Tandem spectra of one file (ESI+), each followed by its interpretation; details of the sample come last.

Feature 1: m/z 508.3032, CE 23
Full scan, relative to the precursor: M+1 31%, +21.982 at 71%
#1 367.284   100 <C22H39O4+>
#2 184.073   7 <C5H15NO4P+>
#3 186.023   6
#4 328.903   5
#5 81.073   5
#6 150.190   5
#7 382.710   5
#8 398.983   5
#9 332.388   5
#10 104.107   5 <C5H14NO+>
ID: Ion formula C24H47NO8P+; adduct and structure open. RT 4.7 min.

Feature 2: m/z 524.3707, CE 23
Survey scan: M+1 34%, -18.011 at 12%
#1 524.371   100 <precursor>
#2 184.073   53 <C5H15NO4P+>
#3 104.107   36 <C5H14NO+>
#4 506.360   16 <C26H53NO6P+ loss of H2O>
ID: Fragments are those of a lysophosphatidylcholine. Mass fits LPC 18:0, C26H54NO7P, as [M+H]+. RT 5.0 min.

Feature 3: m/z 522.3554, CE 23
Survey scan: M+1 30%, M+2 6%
#1 522.355   100 <precursor>
#2 184.073   83 <C5H15NO4P+>
#3 104.107   34 <C5H14NO+>
#4 504.344   14 <C26H51NO6P+ loss of H2O>
ID: [M+H]+ of LPC 18:1, C26H52NO7P (rule-based lipid annotation). Double-bond position and branching are not determined. RT 4.9 min.

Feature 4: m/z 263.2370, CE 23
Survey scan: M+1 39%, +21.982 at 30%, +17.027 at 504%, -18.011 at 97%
#1 263.237   100 <precursor>
#2 245.227   17 <C18H29+ loss of H2O>
#3 109.101   5 <C8H13+>
#4 81.070   4 <C6H9+>
#5 121.101   4 <C9H13+>
#6 149.132   4 <C11H17+>
#7 95.086   3 <C7H11+>
#8 191.180   3 <C14H23+ loss of C4H8O>
#9 95.940   3
#10 107.085   3 <C8H11+>
ID: Ion formula C18H31O+; adduct and structure open. RT 4.2 min.

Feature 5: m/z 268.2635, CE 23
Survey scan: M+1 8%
#1 268.263   100 <precursor>
#2 251.237   2 <C17H31O+ loss of NH3>
#3 135.117   2 <C10H15+>
#4 219.211   2 <C16H27+ loss of CH7NO>
#5 233.226   2 <C17H29+ loss of H2O + NH3>
#6 64.050   2
#7 68.079   2
ID: Ion formula probably C17H34NO+. RT 4.9 min.

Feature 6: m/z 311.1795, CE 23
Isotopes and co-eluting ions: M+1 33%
#1 105.070   100 <C8H9+>
#2 91.054   85 <C7H7+>
#3 311.180   80 <precursor>
#4 233.132   57 <C18H17+ loss of C6H6>
#5 207.117   50 <C16H15+>
#6 280.056   45
ID: Ion formula probably C24H23+. RT 4.4 min.

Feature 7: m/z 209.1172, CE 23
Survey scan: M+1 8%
#1 209.117   100 <precursor>
#2 135.080   84 <C9H11O+ loss of C3H6O2>
#3 149.024   14
ID: Ion formula C12H17O3+; adduct and structure open. RT 5.7 min.

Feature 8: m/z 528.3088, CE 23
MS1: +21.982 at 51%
#1 387.288   100 <C25H39O3+>
#2 511.382   29
#3 128.845   15
#4 251.746   15
#5 397.237   14 <C25H33O4+>
#6 227.962   12
ID: lysophosphatidylethanolamine; LPE 22:5; C27H46NO7P; [M+H]+. RT 4.3 min.

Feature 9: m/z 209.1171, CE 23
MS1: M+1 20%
#1 209.117   100 <precursor>
#2 135.080   78 <C9H11O+ loss of C3H6O2>
#3 134.914   2
ID: Ion formula C12H17O3+; adduct and structure open. RT 4.6 min.

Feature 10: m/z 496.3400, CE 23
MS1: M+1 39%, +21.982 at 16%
#1 496.340   100 <precursor>
#2 184.073   57 <C5H15NO4P+>
#3 104.107   36 <C5H14NO+>
#4 478.329   15 <C24H49NO6P+ loss of H2O>
#5 283.175   10
#6 169.104   4
#7 177.113   4
#8 150.900   4
ID: Fragments are those of a lysophosphatidylcholine. Mass fits LPC 16:0, C24H50NO7P, as [M+H]+. RT 4.9 min.

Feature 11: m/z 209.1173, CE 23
#1 209.117   100 <precursor>
#2 135.080   69 <C9H11O+ loss of C3H6O2>
#3 92.058   3
#4 179.029   2
#5 155.048   2
#6 135.117   2
#7 61.897   2
ID: Ion formula C12H17O3+; adduct and structure open. RT 4.2 min.

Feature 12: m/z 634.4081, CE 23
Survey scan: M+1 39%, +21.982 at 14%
#1 184.073   100 <C5H15NO4P+>
#2 493.388   100 <C30H53O5+>
#3 634.408   45 <precursor>
#4 616.398   8 <C32H59NO8P+ loss of H2O>
#5 507.100   5
#6 579.683   5
#7 305.986   5
#8 232.743   4
#9 379.161   4
#10 102.027   4
ID: Ion formula C32H61NO9P+; adduct and structure open. Class: Glycerophospholipids. RT 5.0 min.

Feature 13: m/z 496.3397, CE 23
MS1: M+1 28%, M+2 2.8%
#1 496.339   100 <precursor>
#2 184.073   52 <C5H15NO4P+>
#3 104.107   39 <C5H14NO+>
#4 478.329   16 <C24H49NO6P+ loss of H2O>
#5 283.175   2
ID: LPC 16:0, C24H50NO7P, [M+H]+; lysophosphatidylcholine by its class-specific fragments. RT 4.8 min.

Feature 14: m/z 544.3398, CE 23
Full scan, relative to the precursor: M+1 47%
#1 184.073   100 <C5H15NO4P+>
#2 544.341   22 <precursor>
#3 104.107   8 <C5H14NO+>
#4 63.910   3
#5 231.244   3
#6 490.236   3
#7 536.924   3
ID: Level 3: LPC 20:4 | C28H50NO7P | [M+H]+. RT 4.3 min.

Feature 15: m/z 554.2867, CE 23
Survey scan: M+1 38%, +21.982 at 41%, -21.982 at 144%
#1 511.242   100 <C24H41NaO8P+ loss of C2H5N>
#2 554.284   96 <precursor>
#3 413.267   64
#4 164.009   60 <C2H8NNaO4P+>
#5 413.301   19
#6 465.239   16 <C25H38O6P+ loss of CH8NNaO2>
#7 428.115   12
#8 313.367   10
#9 288.136   9
#10 77.107   9
ID: Likely formula C26H46NO8P ([M+Na]+, ion C26H46NNaO8P+). RT 4.7 min.

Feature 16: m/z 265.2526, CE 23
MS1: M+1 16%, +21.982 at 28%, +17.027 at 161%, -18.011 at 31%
#1 265.253   100 <precursor>
#2 247.242   15 <C18H31+ loss of H2O>
#3 111.117   3 <C8H15+>
#4 137.132   3 <C10H17+>
#5 109.101   3 <C8H13+>
#6 135.117   3 <C10H15+>
#7 163.148   3 <C12H19+>
#8 193.964   3
#9 123.117   2 <C9H15+>
#10 239.277   2
ID: Ion formula C18H33O+; adduct and structure open. RT 5.4 min.

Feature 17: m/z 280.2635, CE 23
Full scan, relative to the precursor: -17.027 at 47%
#1 280.264   100 <precursor>
#2 263.237   33 <C18H31O+ loss of NH3>
#3 245.226   18 <C18H29+ loss of H2O + NH3>
#4 83.085   5 <C6H11+>
#5 191.165   5
#6 94.102   5
#7 231.280   5
#8 220.898   4
ID: Ion formula C18H34NO+; adduct and structure open. RT 4.3 min.

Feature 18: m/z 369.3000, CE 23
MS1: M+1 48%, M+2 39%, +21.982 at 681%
#1 369.300   100 <precursor>
#2 127.112   30 <C8H15O+>
#3 57.070   11 <C4H9+>
#4 81.070   9 <C6H9+>
#5 327.078   9
#6 99.081   4 <C6H11O+>
#7 109.101   4 <C8H13+>
#8 175.225   4
#9 214.058   3
ID: Ion formula C22H41O4+; adduct and structure open. Class: Fatty Acyls. Possibly formed in the source. RT 4.8 min.

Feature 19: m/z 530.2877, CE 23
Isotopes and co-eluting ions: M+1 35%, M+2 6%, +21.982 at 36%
#1 389.269   100 <C24H37O4+>
#2 103.039   47 <C4H7O3+>
#3 389.297   12
#4 403.987   9
#5 203.180   9 <C15H23+>
#6 206.076   8
#7 110.069   8
#8 189.141   7
ID: Ion formula C26H45NO8P+; adduct and structure open. Class: Glycerophospholipids. RT 4.6 min.

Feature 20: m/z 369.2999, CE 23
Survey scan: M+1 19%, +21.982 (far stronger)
#1 369.300   100 <precursor>
#2 127.112   28 <C8H15O+>
#3 57.070   15 <C4H9+>
#4 81.070   7 <C6H9+>
#5 99.080   4 <C6H11O+>
#6 109.101   3 <C8H13+>
#7 114.839   2
#8 253.000   2
#9 254.233   2
#10 327.079   2
ID: Ion formula C22H41O4+; adduct and structure open. Class: Fatty Acyls. RT 5.7 min.

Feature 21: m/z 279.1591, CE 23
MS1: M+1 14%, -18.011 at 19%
#1 149.023   100 <C8H5O3+>
#2 167.034   21 <C8H7O4+>
#3 71.085   10 <C5H11+>
#4 57.070   6 <C4H9+>
ID: Ion formula C16H23O4+; adduct and structure open. Class: Benzene and substituted derivatives. RT 5.7 min.

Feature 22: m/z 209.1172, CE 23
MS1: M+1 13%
#1 209.117   100 <precursor>
#2 135.080   91 <C9H11O+ loss of C3H6O2>
#3 149.023   3
ID: Ion formula C12H17O3+; adduct and structure open. RT 4.4 min.

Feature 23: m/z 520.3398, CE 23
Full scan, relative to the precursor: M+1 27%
#1 184.073   100 <C5H15NO4P+>
#2 520.339   42 <precursor>
#3 104.107   16 <C5H14NO+>
#4 202.957   4
#5 213.948   4
#6 98.979   4
#7 332.852   4
#8 269.047   4
ID: Lipid: LPC 18:2 (C26H50NO7P, [M+H]+). RT 4.2 min.

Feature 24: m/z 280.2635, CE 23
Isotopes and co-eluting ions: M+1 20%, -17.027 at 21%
#1 280.263   100 <precursor>
#2 263.237   41 <C18H31O+ loss of NH3>
#3 245.226   25 <C18H29+ loss of H2O + NH3>
#4 203.085   10
#5 179.179   5 <C13H23+>
#6 109.101   4 <C8H13+>
#7 95.085   4 <C7H11+>
#8 114.091   3 <C6H12NO+>
#9 202.066   3
#10 123.117   3 <C9H15+>
ID: Ion formula C18H34NO+; adduct and structure open. RT 4.1 min.

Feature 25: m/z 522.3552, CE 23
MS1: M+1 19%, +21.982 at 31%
#1 184.073   100 <C5H15NO4P+>
#2 522.357   14 <precursor>
ID: Ion formula C26H53NO7P+; adduct and structure open. Class: Glycerophospholipids. RT 4.4 min.

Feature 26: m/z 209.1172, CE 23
#1 209.117   100 <precursor>
#2 135.080   79 <C9H11O+ loss of C3H6O2>
#3 149.023   4
ID: Ion formula C12H17O3+; adduct and structure open. RT 4.8 min.

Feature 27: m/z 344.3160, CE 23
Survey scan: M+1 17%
#1 283.263   100 <C18H35O2+ loss of C2H7NO>
#2 344.316   78 <precursor>
#3 326.307   4
ID: Ion formula C20H42NO3+; adduct and structure open. RT 5.0 min.

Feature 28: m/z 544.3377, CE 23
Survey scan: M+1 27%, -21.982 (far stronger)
#1 485.264   100 <C23H43NaO7P+ loss of C3H9N>
#2 544.338   92 <precursor>
#3 104.107   64 <C5H14NO+>
#4 184.074   6
#5 86.096   6 <C5H12N+>
#6 196.811   5
#7 400.669   5
#8 146.982   5 <C2H5NaO4P+>
#9 71.024   5
#10 226.857   5
ID: Likely formula C26H52NO7P ([M+Na]+, ion C26H52NNaO7P+). Class: Glycerophospholipids. RT 4.8 min.

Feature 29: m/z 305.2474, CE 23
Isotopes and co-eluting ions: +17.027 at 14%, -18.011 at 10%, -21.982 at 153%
#1 305.248   100 <precursor>
#2 259.242   31 <C19H31+ loss of CH2O2>
#3 88.978   11
#4 97.950   9
ID: Ion formula C20H33O2+; adduct and structure open. Class: Prenol lipids. RT 4.8 min.
Structure candidates for C20H32O2 [M+H]+, most likely first: 0.14 CC(C)C1CCC2(C)C(CCC3C4(C)CCCC32OC4=O)C1; 0.07 8-Abietenic acid, CC(C)C1CCC2=C(CCC3C(C)(C(=O)O)CCCC23C)C1; 0.06 CCC1(C)CCC2(C)C(CCC3C4(C)CCCC32OC4=O)C1; 0.73 not listed

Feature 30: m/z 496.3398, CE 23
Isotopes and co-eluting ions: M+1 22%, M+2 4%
#1 184.073   100 <C5H15NO4P+>
#2 496.339   42 <precursor>
#3 104.107   12 <C5H14NO+>
#4 478.329   7 <C24H49NO6P+ loss of H2O>
ID: Ion formula C24H51NO7P+; adduct and structure open. RT 4.4 min.

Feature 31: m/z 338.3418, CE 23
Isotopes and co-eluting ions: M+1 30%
#1 338.342   100 <precursor>
#2 321.315   10 <C22H41O+ loss of NH3>
#3 303.304   8 <C22H39+ loss of H2O + NH3>
#4 97.065   3 <C6H9O+>
#5 143.950   3
#6 135.117   2 <C10H15+>
#7 130.906   2
#8 62.982   2
#9 243.919   2
#10 99.089   2
ID: Ion formula C22H44NO+; adduct and structure open. RT 5.3 min.

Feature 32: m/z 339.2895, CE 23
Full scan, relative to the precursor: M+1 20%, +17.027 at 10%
#1 339.290   100 <precursor>
#2 97.101   4 <C7H13+>
#3 322.318   3
#4 67.054   3 <C5H7+>
#5 95.085   3 <C7H11+>
#6 83.086   3 <C6H11+>
#7 265.254   2
#8 109.101   2 <C8H13+>
#9 101.864   2
#10 276.811   2
ID: Ion formula C21H39O3+; adduct and structure open. RT 5.3 min.
Structure candidates for C21H38O3 [M+H]+, most likely first: 0.22 Glycidyl oleate, CCCCCCCCC=CCCCCCCCC(=O)OCC1CO1; 0.78 not listed

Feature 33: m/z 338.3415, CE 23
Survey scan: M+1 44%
#1 338.341   100 <precursor>
#2 321.315   10 <C22H41O+ loss of NH3>
#3 303.305   10 <C22H39+ loss of H2O + NH3>
#4 95.086   6 <C7H11+>
#5 62.091   4
#6 120.958   4
#7 294.360   3
#8 191.860   3
#9 75.995   3
ID: Ion formula C22H44NO+; adduct and structure open. RT 5.0 min.

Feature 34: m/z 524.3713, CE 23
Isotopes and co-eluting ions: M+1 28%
#1 524.369   100 <precursor>
#2 184.073   34 <C5H15NO4P+>
#3 104.107   22 <C5H14NO+>
#4 506.360   11 <C26H53NO6P+ loss of H2O>
#5 441.986   3
#6 400.258   3
#7 475.755   3
#8 300.285   3
#9 260.239   3
ID: Fragments are those of a lysophosphatidylcholine. Mass fits LPC 18:0, C26H54NO7P, as [M+H]+. RT 5.4 min.

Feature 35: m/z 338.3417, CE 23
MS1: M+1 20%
#1 338.342   100 <precursor>
#2 321.315   14 <C22H41O+ loss of NH3>
#3 303.305   9 <C22H39+ loss of H2O + NH3>
#4 97.101   3 <C7H13+>
#5 111.117   3 <C8H15+>
#6 117.036   2
#7 196.819   2
#8 319.781   2
#9 56.893   2
#10 121.101   2 <C9H13+>
ID: Ion formula C22H44NO+; adduct and structure open. RT 5.5 min.

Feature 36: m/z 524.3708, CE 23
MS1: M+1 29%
#1 465.235   100
#2 104.107   67 <C5H14NO+>
#3 184.073   50 <C5H15NO4P+>
#4 327.201   35
#5 508.367   28
#6 105.110   19
#7 167.980   14
#8 185.077   14
#9 89.060   13
#10 186.078   13
ID: [M+H]+ of LPC 18:0, C26H54NO7P (rule-based lipid annotation). RT 5.1 min.

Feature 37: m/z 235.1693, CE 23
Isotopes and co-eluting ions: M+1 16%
#1 235.169   100 <precursor>
#2 135.080   1 <C9H11O+>
#3 201.786   1
#4 179.107   1 <C11H15O2+ loss of C4H8>
#5 88.978   1
ID: Ion formula C15H23O2+; adduct and structure open. RT 4.9 min.

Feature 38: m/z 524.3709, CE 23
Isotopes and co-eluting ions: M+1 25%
#1 184.073   100 <C5H15NO4P+>
#2 104.107   85 <C5H14NO+>
#3 507.364   41
#4 105.110   22
#5 185.077   19
#6 524.372   4 <precursor>
#7 409.282   4
#8 94.056   3
#9 463.924   3
ID: Lipid: LPC 18:0 (C26H54NO7P, [M+H]+). RT 5.1 min.

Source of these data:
Species: Homo sapiens
Acquired on: Thermo Orbitrap Exploris 240
Study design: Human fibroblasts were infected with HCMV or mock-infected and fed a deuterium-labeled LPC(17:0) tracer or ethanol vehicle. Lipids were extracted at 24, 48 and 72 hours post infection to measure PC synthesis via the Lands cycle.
Strain: HFF-hTERT fibroblasts
Treatment: mock infection
Material: cultured fibroblast cells
Time: 48 hours post infection
Sample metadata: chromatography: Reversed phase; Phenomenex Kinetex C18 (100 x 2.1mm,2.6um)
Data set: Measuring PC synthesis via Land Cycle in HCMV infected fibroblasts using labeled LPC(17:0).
